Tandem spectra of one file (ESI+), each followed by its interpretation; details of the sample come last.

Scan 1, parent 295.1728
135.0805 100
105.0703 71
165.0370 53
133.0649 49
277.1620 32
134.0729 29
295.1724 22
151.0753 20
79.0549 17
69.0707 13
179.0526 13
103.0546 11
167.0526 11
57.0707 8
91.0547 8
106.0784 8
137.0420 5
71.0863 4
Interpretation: Ion formula probably C17H27O2S+. (p = 0.79). Collision energy 27.5.
Peak formulas, by exact mass: 57.0707: C4H9+; 69.0707: C5H9+; 71.0863: C5H11+; 79.0549: C6H7+; 91.0547: C7H7+; 103.0546: C8H7+; 105.0703: C8H9+; 133.0649: C9H9O+; 134.0729: C9H10O+•; 135.0805: C9H11O+; 137.0420: C8H9S+; 151.0753: C9H11O2+; 165.0370: C9H9OS+; 167.0526: C9H11OS+; 179.0526: C10H11OS+; 277.1620: C17H25OS+ loss of H2O; 295.1724: precursor

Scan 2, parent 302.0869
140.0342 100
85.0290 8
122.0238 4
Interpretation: Composition C12H16NO8+; not identified further. (p = 1.00). Collision energy 27.5.
Peak formulas, by exact mass: 85.0290: C4H5O2+; 122.0238: C6H4NO2+; 140.0342: C6H6NO3+

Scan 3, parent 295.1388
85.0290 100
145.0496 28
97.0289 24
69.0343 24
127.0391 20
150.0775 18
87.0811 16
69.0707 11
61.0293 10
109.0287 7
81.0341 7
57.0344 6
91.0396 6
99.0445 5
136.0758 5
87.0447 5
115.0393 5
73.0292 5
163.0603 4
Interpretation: Ion C12H23O8+, likely [M+H]+ of C12H22O8; structure open. (p = 0.98). Collision energy 27.5.
Peak formulas, by exact mass: 57.0344: C3H5O+; 61.0293: C2H5O2+; 69.0343: C4H5O+; 69.0707: C5H9+; 73.0292: C3H5O2+; 81.0341: C5H5O+; 85.0290: C4H5O2+; 87.0447: C4H7O2+; 87.0811: C5H11O+; 91.0396: C3H7O3+; 97.0289: C5H5O2+; 99.0445: C5H7O2+; 109.0287: C6H5O2+; 115.0393: C5H7O3+; 127.0391: C6H7O3+; 145.0496: C6H9O4+; 163.0603: C6H11O5+

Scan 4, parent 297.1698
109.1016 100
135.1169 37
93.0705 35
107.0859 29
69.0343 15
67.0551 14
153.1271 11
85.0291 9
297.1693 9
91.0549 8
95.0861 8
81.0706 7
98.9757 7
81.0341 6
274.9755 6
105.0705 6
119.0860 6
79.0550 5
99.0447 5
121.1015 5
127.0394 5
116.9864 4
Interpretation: Composition C16H25O5+; not identified further. (p = 1.00). Collision energy 27.5.
Peak formulas, by exact mass: 67.0551: C5H7+; 69.0343: C4H5O+; 79.0550: C6H7+; 81.0341: C5H5O+; 81.0706: C6H9+; 85.0291: C4H5O2+; 91.0549: C7H7+; 93.0705: C7H9+; 95.0861: C7H11+; 99.0447: C5H7O2+; 105.0705: C8H9+; 107.0859: C8H11+; 109.1016: C8H13+; 119.0860: C9H11+; 121.1015: C9H13+; 127.0394: C6H7O3+; 135.1169: C10H15+; 153.1271: C10H17O+; 297.1693: precursor

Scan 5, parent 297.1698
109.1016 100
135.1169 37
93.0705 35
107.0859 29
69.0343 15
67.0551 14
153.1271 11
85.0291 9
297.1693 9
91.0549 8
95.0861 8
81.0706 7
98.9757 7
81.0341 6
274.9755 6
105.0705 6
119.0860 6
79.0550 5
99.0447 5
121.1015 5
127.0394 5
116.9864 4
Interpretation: Composition C16H25O5+; not identified further. (p = 1.00). Collision energy 27.5.
Peak formulas, by exact mass: 67.0551: C5H7+; 69.0343: C4H5O+; 79.0550: C6H7+; 81.0341: C5H5O+; 81.0706: C6H9+; 85.0291: C4H5O2+; 91.0549: C7H7+; 93.0705: C7H9+; 95.0861: C7H11+; 99.0447: C5H7O2+; 105.0705: C8H9+; 107.0859: C8H11+; 109.1016: C8H13+; 119.0860: C9H11+; 121.1015: C9H13+; 127.0394: C6H7O3+; 135.1169: C10H15+; 153.1271: C10H17O+; 297.1693: precursor

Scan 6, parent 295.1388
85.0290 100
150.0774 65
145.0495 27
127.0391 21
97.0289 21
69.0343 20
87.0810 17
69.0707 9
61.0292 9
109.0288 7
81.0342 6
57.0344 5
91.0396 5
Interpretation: Ion C12H23O8+, likely [M+H]+ of C12H22O8; structure open. (p = 0.98). Collision energy 27.5.
Peak formulas, by exact mass: 57.0344: C3H5O+; 61.0292: C2H5O2+; 69.0343: C4H5O+; 69.0707: C5H9+; 81.0342: C5H5O+; 85.0290: C4H5O2+; 87.0810: C5H11O+; 91.0396: C3H7O3+; 97.0289: C5H5O2+; 109.0288: C6H5O2+; 127.0391: C6H7O3+; 145.0495: C6H9O4+

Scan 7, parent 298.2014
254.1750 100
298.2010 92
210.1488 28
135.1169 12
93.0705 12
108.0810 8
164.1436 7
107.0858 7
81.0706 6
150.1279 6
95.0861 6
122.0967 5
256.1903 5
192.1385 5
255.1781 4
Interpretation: Composition C16H28NO4+; not identified further. (p = 1.00). Collision energy 27.5.
Peak formulas, by exact mass: 81.0706: C6H9+; 93.0705: C7H9+; 95.0861: C7H11+; 107.0858: C8H11+; 108.0810: C7H10N+; 122.0967: C8H12N+; 135.1169: C10H15+; 150.1279: C10H16N+; 164.1436: C11H18N+; 192.1385: C12H18NO+; 210.1488: C12H20NO2+ loss of C4H8O2; 254.1750: C14H24NO3+ loss of C2H4O; 256.1903: C14H26NO3+ loss of C2H2O; 298.2010: precursor

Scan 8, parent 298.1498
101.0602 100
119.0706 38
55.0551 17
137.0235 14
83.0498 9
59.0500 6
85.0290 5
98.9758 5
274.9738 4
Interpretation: Ion C11H24NO8+, likely [M+NH4]+ of C11H20O8; structure open. (p = 0.96). Collision energy 27.5.
Peak formulas, by exact mass: 55.0551: C4H7+; 59.0500: C3H7O+; 83.0498: C5H7O+; 85.0290: C4H5O2+; 101.0602: C5H9O2+; 119.0706: C5H11O3+; 137.0235: C7H5O3+

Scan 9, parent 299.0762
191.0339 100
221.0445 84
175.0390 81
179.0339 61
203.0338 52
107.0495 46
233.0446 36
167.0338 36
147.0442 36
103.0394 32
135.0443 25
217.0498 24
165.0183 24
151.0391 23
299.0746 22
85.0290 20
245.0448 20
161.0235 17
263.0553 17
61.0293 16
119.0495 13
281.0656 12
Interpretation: Composition C13H15O8+; not identified further. (p = 0.99). Collision energy 27.5.
Peak formulas, by exact mass: 61.0293: C2H5O2+; 85.0290: C4H5O2+; 103.0394: C4H7O3+; 107.0495: C7H7O+; 119.0495: C8H7O+; 135.0443: C8H7O2+; 147.0442: C9H7O2+; 151.0391: C8H7O3+; 161.0235: C9H5O3+; 165.0183: C8H5O4+; 167.0338: C8H7O4+; 175.0390: C10H7O3+; 179.0339: C9H7O4+; 191.0339: C10H7O4+; 203.0338: C11H7O4+ loss of C2H8O4; 217.0498: C12H9O4+ loss of CH6O4; 221.0445: C11H9O5+ loss of C2H6O3; 233.0446: C12H9O5+ loss of CH6O3; 245.0448: C13H9O5+ loss of 3 H2O; 263.0553: C13H11O6+ loss of 2 H2O; 281.0656: C13H13O7+ loss of H2O; 299.0746: precursor

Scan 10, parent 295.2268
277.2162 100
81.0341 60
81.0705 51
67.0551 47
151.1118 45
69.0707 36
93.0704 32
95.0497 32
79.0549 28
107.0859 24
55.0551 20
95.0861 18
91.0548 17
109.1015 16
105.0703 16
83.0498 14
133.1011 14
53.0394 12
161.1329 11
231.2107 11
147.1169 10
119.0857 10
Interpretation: Composition C18H31O3+; not identified further. (p = 1.00). Collision energy 27.5.
Peak formulas, by exact mass: 53.0394: C4H5+; 55.0551: C4H7+; 67.0551: C5H7+; 69.0707: C5H9+; 79.0549: C6H7+; 81.0341: C5H5O+; 81.0705: C6H9+; 83.0498: C5H7O+; 91.0548: C7H7+; 93.0704: C7H9+; 95.0497: C6H7O+; 95.0861: C7H11+; 105.0703: C8H9+; 107.0859: C8H11+; 109.1015: C8H13+; 119.0857: C9H11+; 133.1011: C10H13+; 147.1169: C11H15+; 151.1118: C10H15O+; 161.1329: C12H17+; 231.2107: C17H27+ loss of CH2O2 + H2O; 277.2162: C18H29O2+ loss of H2O

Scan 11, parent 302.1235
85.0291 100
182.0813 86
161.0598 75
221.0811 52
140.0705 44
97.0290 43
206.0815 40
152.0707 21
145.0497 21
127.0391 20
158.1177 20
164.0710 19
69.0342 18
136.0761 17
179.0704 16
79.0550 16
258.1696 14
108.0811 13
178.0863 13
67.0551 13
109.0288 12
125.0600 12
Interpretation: Ion C13H20NO7+, likely [M+H]+ of C13H19NO7; structure open. (p = 0.93). Collision energy 27.5.
Peak formulas, by exact mass: 67.0551: C5H7+; 69.0342: C4H5O+; 79.0550: C6H7+; 85.0291: C4H5O2+; 97.0290: C5H5O2+; 108.0811: C7H10N+; 109.0288: C6H5O2+; 125.0600: C7H9O2+; 127.0391: C6H7O3+; 136.0761: C8H10NO+; 140.0705: C7H10NO2+; 145.0497: C6H9O4+; 152.0707: C8H10NO2+; 158.1177: C8H16NO2+; 161.0598: C10H9O2+; 164.0710: C9H10NO2+; 178.0863: C10H12NO2+; 179.0704: C10H11O3+; 182.0813: C9H12NO3+; 206.0815: C11H12NO3+ loss of C2H8O4; 221.0811: C12H13O4+ loss of CH7NO3
Structure candidates for C13H19NO7 [M+H]+, most likely first: 0.35 CCC1=C(C)C(=O)N(C2OC(CO)C(O)C(O)C2O)C1=O; 0.65 not listed

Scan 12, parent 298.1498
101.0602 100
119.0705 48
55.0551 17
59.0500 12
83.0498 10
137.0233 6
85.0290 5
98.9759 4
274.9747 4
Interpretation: Ion C11H24NO8+, likely [M+NH4]+ of C11H20O8; structure open. (p = 0.97). Collision energy 27.5.
Peak formulas, by exact mass: 55.0551: C4H7+; 59.0500: C3H7O+; 83.0498: C5H7O+; 85.0290: C4H5O2+; 101.0602: C5H9O2+; 119.0705: C5H11O3+; 137.0233: C7H5O3+

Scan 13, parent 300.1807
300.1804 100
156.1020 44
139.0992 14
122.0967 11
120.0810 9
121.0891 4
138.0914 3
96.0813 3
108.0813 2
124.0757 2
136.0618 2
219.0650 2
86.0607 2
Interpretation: Composition C15H26NO5+; not identified further. (p = 1.00). Collision energy 27.5.
Peak formulas, by exact mass: 86.0607: C4H8NO+; 96.0813: C6H10N+; 108.0813: C7H10N+; 120.0810: C8H10N+; 122.0967: C8H12N+; 124.0757: C7H10NO+; 138.0914: C8H12NO+; 156.1020: C8H14NO2+; 300.1804: precursor

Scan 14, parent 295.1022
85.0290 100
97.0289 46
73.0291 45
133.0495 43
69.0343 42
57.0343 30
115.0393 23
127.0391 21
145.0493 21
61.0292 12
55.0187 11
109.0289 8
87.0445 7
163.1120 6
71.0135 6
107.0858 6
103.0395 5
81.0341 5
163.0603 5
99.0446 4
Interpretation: Composition C11H19O9+; not identified further. (p = 1.00). Collision energy 27.5.
Peak formulas, by exact mass: 55.0187: C3H3O+; 57.0343: C3H5O+; 61.0292: C2H5O2+; 69.0343: C4H5O+; 71.0135: C3H3O2+; 73.0291: C3H5O2+; 81.0341: C5H5O+; 85.0290: C4H5O2+; 87.0445: C4H7O2+; 97.0289: C5H5O2+; 99.0446: C5H7O2+; 103.0395: C4H7O3+; 107.0858: C8H11+; 109.0289: C6H5O2+; 115.0393: C5H7O3+; 127.0391: C6H7O3+; 133.0495: C5H9O4+; 145.0493: C6H9O4+; 163.0603: C6H11O5+
Structure candidates for C11H20O10 [M+H-H2O]+, most likely first: 0.15 Vicianose, OC1COC(OCC2OC(O)C(O)C(O)C2O)C(O)C1O; 0.03 O=CC(O)C(O)C(O)COC1OC(CO)C(O)C(O)C1O; 0.82 not listed

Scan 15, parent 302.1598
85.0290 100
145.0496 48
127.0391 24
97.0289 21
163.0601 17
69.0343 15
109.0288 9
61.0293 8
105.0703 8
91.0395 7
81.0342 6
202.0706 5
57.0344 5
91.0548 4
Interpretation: [M+NH4]+ of C14H20O6: Phenylethyl 2-Glucoside, OCC1OC(OCCc2ccccc2)C(O)C(O)C1O, or an isomer much like it. (p = 0.90). Collision energy 27.5.
Peak formulas, by exact mass: 57.0344: C3H5O+; 61.0293: C2H5O2+; 69.0343: C4H5O+; 81.0342: C5H5O+; 85.0290: C4H5O2+; 91.0395: C3H7O3+; 91.0548: C7H7+; 97.0289: C5H5O2+; 105.0703: C8H9+; 109.0288: C6H5O2+; 127.0391: C6H7O3+; 145.0496: C6H9O4+; 163.0601: C6H11O5+; 202.0706: C8H12NO5+
Structure candidates for C14H20O6 [M+NH4]+, most likely first: 0.90 Phenylethyl 2-Glucoside, OCC1OC(OCCc2ccccc2)C(O)C(O)C1O; 0.10 not listed

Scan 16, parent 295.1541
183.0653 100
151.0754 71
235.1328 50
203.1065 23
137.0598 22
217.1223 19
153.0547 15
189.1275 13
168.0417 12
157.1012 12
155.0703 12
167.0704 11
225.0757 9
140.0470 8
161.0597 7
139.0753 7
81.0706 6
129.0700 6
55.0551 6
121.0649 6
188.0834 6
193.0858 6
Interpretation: Ion C16H23O5+, likely [M+H]+ of C16H22O5; structure open. (p = 0.92). Collision energy 27.5.
Peak formulas, by exact mass: 55.0551: C4H7+; 81.0706: C6H9+; 121.0649: C8H9O+; 129.0700: C10H9+; 137.0598: C8H9O2+; 139.0753: C8H11O2+; 151.0754: C9H11O2+; 153.0547: C8H9O3+; 155.0703: C8H11O3+; 157.1012: C12H13+; 161.0597: C10H9O2+; 167.0704: C9H11O3+; 168.0417: C8H8O4+•; 183.0653: C9H11O4+; 189.1275: C13H17O+; 193.0858: C11H13O3+; 203.1065: C13H15O2+ loss of C3H8O3; 217.1223: C14H17O2+ loss of C2H6O3; 225.0757: C11H13O5+ loss of C5H10; 235.1328: C14H19O3+ loss of C2H4O2
Structure candidates for C16H22O5 [M+H]+, most likely first: 0.09 8-(2,5-dimethoxy-3,6-dioxocyclohexa-1,4-dien-1-yl)octanal, COC1=CC(=O)C(OC)=C(CCCCCCCC=O)C1=O; 0.04 CCCCCCC1=C(OC(C)=O)C(=O)C(C)=C(OC)C1=O (in silico); 0.87 not listed

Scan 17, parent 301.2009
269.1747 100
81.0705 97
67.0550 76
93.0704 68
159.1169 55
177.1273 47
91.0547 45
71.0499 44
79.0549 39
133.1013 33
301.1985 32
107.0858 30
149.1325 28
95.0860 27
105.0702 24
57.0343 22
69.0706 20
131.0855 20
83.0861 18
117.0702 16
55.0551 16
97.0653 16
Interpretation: Composition C16H29O5+; not identified further. (p = 0.97). Collision energy 27.5.
Peak formulas, by exact mass: 55.0551: C4H7+; 57.0343: C3H5O+; 67.0550: C5H7+; 69.0706: C5H9+; 71.0499: C4H7O+; 79.0549: C6H7+; 81.0705: C6H9+; 83.0861: C6H11+; 91.0547: C7H7+; 93.0704: C7H9+; 95.0860: C7H11+; 97.0653: C6H9O+; 105.0702: C8H9+; 107.0858: C8H11+; 117.0702: C9H9+; 131.0855: C10H11+; 133.1013: C10H13+; 149.1325: C11H17+; 159.1169: C12H15+; 269.1747: C15H25O4+ loss of CH4O; 301.1985: precursor

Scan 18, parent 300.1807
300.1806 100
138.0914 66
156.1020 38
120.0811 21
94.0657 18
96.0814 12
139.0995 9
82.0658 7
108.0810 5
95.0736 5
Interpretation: Composition C15H26NO5+; not identified further. Class: Tropane alkaloids. (p = 1.00). Collision energy 27.5.
Peak formulas, by exact mass: 82.0658: C5H8N+; 94.0657: C6H8N+; 96.0814: C6H10N+; 108.0810: C7H10N+; 120.0811: C8H10N+; 138.0914: C8H12NO+; 156.1020: C8H14NO2+; 300.1806: precursor

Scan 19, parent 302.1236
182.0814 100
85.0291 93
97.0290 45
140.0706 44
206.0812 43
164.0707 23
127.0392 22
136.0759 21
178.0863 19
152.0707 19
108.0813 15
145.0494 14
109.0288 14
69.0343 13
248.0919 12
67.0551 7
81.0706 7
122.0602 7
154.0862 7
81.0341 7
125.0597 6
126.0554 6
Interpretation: Ion C13H20NO7+, likely [M+H]+ of C13H19NO7; structure open. (p = 0.97). Collision energy 27.5.
Peak formulas, by exact mass: 67.0551: C5H7+; 69.0343: C4H5O+; 81.0341: C5H5O+; 81.0706: C6H9+; 85.0291: C4H5O2+; 97.0290: C5H5O2+; 108.0813: C7H10N+; 109.0288: C6H5O2+; 122.0602: C7H8NO+; 125.0597: C7H9O2+; 126.0554: C6H8NO2+; 127.0392: C6H7O3+; 136.0759: C8H10NO+; 140.0706: C7H10NO2+; 145.0494: C6H9O4+; 152.0707: C8H10NO2+; 154.0862: C8H12NO2+; 164.0707: C9H10NO2+; 178.0863: C10H12NO2+; 182.0814: C9H12NO3+; 206.0812: C11H12NO3+ loss of C2H8O4; 248.0919: C13H14NO4+ loss of 3 H2O
Structure candidates for C13H19NO7 [M+H]+, most likely first: 0.35 CCC1=C(C)C(=O)N(C2OC(CO)C(O)C(O)C2O)C1=O; 0.65 not listed

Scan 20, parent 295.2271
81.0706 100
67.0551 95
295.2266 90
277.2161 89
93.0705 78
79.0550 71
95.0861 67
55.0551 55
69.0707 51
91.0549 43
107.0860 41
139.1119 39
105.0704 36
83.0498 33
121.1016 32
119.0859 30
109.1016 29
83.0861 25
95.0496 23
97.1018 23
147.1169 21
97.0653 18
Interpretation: Composition C18H31O3+; not identified further. (p = 1.00). Collision energy 27.5.
Peak formulas, by exact mass: 55.0551: C4H7+; 67.0551: C5H7+; 69.0707: C5H9+; 79.0550: C6H7+; 81.0706: C6H9+; 83.0498: C5H7O+; 83.0861: C6H11+; 91.0549: C7H7+; 93.0705: C7H9+; 95.0496: C6H7O+; 95.0861: C7H11+; 97.0653: C6H9O+; 97.1018: C7H13+; 105.0704: C8H9+; 107.0860: C8H11+; 109.1016: C8H13+; 119.0859: C9H11+; 121.1016: C9H13+; 139.1119: C9H15O+; 147.1169: C11H15+; 277.2161: C18H29O2+ loss of H2O; 295.2266: precursor

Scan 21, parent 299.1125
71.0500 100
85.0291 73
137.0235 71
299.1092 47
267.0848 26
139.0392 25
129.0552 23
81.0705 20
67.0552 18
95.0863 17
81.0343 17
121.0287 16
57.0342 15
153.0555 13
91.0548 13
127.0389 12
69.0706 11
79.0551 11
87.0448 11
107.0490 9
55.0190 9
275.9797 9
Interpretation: Ion C14H19O7+, likely [M+H]+ of C14H18O7; structure open. (p = 0.99). Collision energy 27.5.
Peak formulas, by exact mass: 57.0342: C3H5O+; 67.0552: C5H7+; 69.0706: C5H9+; 71.0500: C4H7O+; 79.0551: C6H7+; 81.0343: C5H5O+; 81.0705: C6H9+; 85.0291: C4H5O2+; 87.0448: C4H7O2+; 91.0548: C7H7+; 95.0863: C7H11+; 107.0490: C7H7O+; 121.0287: C7H5O2+; 127.0389: C6H7O3+; 129.0552: C6H9O3+; 137.0235: C7H5O3+; 139.0392: C7H7O3+; 153.0555: C8H9O3+; 299.1092: precursor
Structure candidates for C14H18O7 [M+H]+, most likely first: 0.18 COC(=O)c1ccc(OC2OC(C)C(O)C(O)C2O)cc1; 0.08 COC(=O)c1ccccc1OC1OC(C)C(O)C(O)C1O (in silico); 0.74 not listed

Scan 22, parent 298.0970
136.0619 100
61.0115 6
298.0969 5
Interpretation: [M+H]+ of 5'-methylthioadenosine (C11H15N5O3S); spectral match. CSCC1OC(n2cnc3c(N)ncnc32)C(O)C1O. Collision energy 27.5.
Peak formulas, by exact mass: 61.0115: C2H5S+; 136.0619: C5H6N5+ protonated adenine; 298.0969: precursor

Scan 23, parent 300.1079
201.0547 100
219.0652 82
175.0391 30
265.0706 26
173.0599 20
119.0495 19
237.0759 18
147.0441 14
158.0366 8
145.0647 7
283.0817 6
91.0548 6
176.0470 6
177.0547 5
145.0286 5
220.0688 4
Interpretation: Composition C13H18NO7+; not identified further. (p = 1.00). Collision energy 27.5.
Peak formulas, by exact mass: 91.0548: C7H7+; 119.0495: C8H7O+; 145.0286: C9H5O2+; 145.0647: C10H9O+; 147.0441: C9H7O2+; 173.0599: C11H9O2+; 175.0391: C10H7O3+; 177.0547: C10H9O3+; 201.0547: C12H9O3+ loss of CH9NO4; 219.0652: C12H11O4+ loss of CH7NO3; 237.0759: C12H13O5+ loss of CH5NO2; 265.0706: C13H13O6+ loss of H2O + NH3; 283.0817: C13H15O7+ loss of NH3

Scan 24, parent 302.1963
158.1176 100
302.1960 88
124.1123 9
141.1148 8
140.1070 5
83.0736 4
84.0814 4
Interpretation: [M+H]+, C15H27NO5, CC(C)C(O)(C(=O)OCC1CC[N+]2([O-])CCCC12)C(C)O, Trachelanthine [level 2]. Collision energy 27.5.
Peak formulas, by exact mass: 84.0814: C5H10N+; 124.1123: C8H14N+; 140.1070: C8H14NO+ (piece *CC1CC[N+]2([O-])CCCC12); 158.1176: C8H16NO2+ (piece *OCC1CC[N+]2([O-])CCCC12); 302.1960: precursor

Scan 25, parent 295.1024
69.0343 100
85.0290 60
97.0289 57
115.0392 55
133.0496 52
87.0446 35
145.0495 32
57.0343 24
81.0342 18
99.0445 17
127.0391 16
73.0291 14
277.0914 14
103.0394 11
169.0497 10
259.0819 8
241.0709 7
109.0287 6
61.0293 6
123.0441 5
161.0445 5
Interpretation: Composition C11H19O9+; not identified further. (p = 1.00). Collision energy 27.5.
Peak formulas, by exact mass: 57.0343: C3H5O+; 61.0293: C2H5O2+; 69.0343: C4H5O+; 73.0291: C3H5O2+; 81.0342: C5H5O+; 85.0290: C4H5O2+; 87.0446: C4H7O2+; 97.0289: C5H5O2+; 99.0445: C5H7O2+; 103.0394: C4H7O3+; 109.0287: C6H5O2+; 115.0392: C5H7O3+; 123.0441: C7H7O2+; 127.0391: C6H7O3+; 133.0496: C5H9O4+; 145.0495: C6H9O4+; 161.0445: C6H9O5+; 169.0497: C8H9O4+; 241.0709: C11H13O6+ loss of 3 H2O; 259.0819: C11H15O7+ loss of 2 H2O; 277.0914: C11H17O8+ loss of H2O

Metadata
Organism listed for the study: Ardisia japonica
Instrument: Q Exactive
Title: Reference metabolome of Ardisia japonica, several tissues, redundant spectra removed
